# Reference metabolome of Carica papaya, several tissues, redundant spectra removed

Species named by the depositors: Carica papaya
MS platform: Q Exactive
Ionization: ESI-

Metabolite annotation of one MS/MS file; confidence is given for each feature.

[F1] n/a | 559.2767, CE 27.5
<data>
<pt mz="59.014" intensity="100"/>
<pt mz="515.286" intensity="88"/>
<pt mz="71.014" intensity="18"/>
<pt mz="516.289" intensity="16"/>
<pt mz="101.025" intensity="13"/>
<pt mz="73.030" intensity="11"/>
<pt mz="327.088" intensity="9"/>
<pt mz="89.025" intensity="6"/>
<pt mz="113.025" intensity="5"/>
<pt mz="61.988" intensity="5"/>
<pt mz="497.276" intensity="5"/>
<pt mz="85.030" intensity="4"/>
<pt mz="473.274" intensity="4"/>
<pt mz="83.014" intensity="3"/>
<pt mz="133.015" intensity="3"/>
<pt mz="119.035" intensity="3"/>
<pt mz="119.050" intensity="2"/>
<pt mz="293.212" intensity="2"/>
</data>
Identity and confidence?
Likely formula C27H44O12 ([M-H]-, ion C27H43O12-). (p = 0.98)

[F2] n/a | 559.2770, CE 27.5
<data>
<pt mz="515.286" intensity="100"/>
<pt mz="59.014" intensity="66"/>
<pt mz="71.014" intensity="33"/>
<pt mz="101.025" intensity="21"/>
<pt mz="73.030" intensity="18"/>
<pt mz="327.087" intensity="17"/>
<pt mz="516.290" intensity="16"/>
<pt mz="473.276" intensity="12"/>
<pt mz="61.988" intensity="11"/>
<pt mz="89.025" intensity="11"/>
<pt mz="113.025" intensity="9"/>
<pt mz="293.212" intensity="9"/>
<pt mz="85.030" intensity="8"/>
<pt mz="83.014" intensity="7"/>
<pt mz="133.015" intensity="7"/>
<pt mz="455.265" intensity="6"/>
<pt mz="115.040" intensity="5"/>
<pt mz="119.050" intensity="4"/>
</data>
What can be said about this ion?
Ion formula C27H43O12-; adduct and structure open. (p = 1.00)

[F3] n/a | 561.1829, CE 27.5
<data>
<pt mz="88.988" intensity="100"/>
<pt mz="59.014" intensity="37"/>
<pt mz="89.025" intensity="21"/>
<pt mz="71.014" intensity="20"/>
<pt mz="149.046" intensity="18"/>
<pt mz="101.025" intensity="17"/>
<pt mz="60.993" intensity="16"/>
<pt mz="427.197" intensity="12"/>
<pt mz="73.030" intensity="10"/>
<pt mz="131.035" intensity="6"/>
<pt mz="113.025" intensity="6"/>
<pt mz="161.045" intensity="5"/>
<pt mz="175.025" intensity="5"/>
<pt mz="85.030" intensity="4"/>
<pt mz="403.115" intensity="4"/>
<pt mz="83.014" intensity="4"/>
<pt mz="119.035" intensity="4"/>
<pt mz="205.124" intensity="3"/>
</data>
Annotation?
Fragment formulas: 89.025 C3H5O3-, 88.988 C2HO4-, 71.014 C3H3O2-, 59.014 C2H3O2-. Ion formula probably C24H33O15-. (p = 0.65)

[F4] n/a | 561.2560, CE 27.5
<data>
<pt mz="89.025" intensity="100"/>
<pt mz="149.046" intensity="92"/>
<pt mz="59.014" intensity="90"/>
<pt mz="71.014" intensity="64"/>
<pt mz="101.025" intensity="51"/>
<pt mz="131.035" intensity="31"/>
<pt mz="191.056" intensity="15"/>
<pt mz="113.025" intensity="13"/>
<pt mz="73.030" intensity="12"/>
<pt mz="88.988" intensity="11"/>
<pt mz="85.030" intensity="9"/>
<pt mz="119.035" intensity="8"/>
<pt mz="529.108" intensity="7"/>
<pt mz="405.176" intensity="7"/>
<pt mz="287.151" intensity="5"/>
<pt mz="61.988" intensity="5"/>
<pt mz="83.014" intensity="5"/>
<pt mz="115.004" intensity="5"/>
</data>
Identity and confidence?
Ion formula C26H41O13-; adduct and structure open. (p = 0.99)

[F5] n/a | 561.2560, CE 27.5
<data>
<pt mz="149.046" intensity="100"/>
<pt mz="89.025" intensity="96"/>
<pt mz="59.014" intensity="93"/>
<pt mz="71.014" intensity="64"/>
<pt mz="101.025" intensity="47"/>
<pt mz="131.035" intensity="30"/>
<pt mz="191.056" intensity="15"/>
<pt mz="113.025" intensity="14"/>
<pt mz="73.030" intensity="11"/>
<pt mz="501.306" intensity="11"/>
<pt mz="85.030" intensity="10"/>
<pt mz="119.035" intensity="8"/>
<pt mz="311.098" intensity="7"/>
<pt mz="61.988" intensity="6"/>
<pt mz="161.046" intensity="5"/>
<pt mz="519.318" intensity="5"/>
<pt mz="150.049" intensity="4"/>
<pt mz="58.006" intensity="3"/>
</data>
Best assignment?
Ion formula C26H41O13-; adduct and structure open. (p = 0.99)

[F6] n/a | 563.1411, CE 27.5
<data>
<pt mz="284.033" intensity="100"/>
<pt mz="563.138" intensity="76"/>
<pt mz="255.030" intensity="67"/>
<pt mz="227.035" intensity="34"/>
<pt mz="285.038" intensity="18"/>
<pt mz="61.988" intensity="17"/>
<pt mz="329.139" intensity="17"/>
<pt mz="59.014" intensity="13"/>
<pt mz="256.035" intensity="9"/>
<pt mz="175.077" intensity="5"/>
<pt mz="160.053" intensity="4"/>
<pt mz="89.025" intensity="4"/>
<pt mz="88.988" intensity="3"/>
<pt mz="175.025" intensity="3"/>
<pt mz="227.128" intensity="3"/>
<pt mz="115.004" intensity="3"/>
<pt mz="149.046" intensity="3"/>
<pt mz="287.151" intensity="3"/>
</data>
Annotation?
Ion formula C26H27O14-; adduct and structure open. Likely class: Flavonoids. (p = 1.00)

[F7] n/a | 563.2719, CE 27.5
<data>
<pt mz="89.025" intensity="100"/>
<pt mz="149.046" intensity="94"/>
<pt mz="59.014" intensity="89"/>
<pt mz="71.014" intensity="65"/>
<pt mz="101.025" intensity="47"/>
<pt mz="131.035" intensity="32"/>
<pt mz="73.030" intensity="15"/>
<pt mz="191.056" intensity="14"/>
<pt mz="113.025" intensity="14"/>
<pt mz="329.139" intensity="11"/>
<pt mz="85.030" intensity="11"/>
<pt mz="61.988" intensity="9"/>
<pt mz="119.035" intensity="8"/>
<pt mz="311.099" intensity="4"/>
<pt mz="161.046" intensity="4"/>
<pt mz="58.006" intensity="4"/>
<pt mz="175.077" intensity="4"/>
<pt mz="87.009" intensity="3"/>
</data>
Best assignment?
Peaks explained: 149.046 C5H9O5-, 89.025 C3H5O3-, 59.014 C2H3O2-. Ion formula C26H43O13-; adduct and structure open. (p = 0.99)

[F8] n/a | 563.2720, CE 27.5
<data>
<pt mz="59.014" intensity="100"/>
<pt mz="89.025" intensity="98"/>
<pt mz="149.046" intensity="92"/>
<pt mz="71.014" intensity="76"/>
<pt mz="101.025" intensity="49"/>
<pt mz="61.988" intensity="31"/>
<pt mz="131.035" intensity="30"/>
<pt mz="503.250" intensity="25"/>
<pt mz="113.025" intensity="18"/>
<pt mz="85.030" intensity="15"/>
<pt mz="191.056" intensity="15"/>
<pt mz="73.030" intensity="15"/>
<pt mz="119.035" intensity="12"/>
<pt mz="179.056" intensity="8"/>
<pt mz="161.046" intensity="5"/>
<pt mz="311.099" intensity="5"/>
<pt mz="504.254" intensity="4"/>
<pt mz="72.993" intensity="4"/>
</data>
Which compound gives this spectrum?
Ion formula C26H43O13-; adduct and structure open. (p = 0.99)

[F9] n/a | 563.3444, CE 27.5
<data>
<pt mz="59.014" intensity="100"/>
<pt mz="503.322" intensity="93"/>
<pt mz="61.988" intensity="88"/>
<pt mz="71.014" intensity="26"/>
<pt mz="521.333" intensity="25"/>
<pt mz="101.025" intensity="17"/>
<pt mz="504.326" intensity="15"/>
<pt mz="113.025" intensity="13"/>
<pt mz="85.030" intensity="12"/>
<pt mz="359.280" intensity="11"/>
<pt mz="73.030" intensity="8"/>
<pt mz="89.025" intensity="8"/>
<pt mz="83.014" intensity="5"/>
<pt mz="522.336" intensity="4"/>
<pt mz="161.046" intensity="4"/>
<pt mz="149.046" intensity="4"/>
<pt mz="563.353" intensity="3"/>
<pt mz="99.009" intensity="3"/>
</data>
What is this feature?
Ion formula C28H51O11-; adduct and structure open. (p = 0.98)

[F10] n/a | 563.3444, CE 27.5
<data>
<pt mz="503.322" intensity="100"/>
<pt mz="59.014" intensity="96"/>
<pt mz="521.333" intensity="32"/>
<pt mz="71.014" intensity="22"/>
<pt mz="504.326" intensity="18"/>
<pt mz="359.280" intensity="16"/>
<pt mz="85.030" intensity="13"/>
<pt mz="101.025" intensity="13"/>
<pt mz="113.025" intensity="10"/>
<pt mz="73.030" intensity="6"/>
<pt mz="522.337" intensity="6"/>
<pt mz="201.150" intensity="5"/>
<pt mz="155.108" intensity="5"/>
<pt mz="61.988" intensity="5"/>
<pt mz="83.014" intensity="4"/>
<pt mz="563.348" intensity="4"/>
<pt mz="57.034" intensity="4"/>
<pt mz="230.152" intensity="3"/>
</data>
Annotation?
Main product ions: 521.333 C26H49O10-, 503.322 C26H47O9-, 71.014 C3H3O2-, 59.014 C2H3O2-. Ion formula C28H51O11-; adduct and structure open. (p = 0.98)

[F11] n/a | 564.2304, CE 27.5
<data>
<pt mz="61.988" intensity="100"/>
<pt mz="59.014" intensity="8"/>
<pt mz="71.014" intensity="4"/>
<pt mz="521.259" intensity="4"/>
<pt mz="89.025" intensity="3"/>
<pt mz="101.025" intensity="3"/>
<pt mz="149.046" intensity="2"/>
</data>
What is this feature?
Precursor ion composition C24H38NO14-; no structure assigned.

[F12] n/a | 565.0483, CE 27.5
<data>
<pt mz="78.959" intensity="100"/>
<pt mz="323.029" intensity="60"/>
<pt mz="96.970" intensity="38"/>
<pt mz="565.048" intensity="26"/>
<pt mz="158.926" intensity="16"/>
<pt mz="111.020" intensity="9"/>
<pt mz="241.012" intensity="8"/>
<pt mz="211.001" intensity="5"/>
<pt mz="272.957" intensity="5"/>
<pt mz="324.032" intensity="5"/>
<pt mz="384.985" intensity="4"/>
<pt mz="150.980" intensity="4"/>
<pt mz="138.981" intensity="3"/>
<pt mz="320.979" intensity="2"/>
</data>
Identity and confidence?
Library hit: Uridine diphosphate glucose; C15H24N2O17P2; [M-H]-; O=c1ccn(C2OC(COP(=O)(O)OP(=O)(O)OC3OC(CO)C(O)C(O)C3O)C(O)C2O)c(=O)[nH]1. No standard was run, so an isomer is possible. Belongs to Nucleosides, nucleotides, and analogues > Pyrimidine nucleotides.
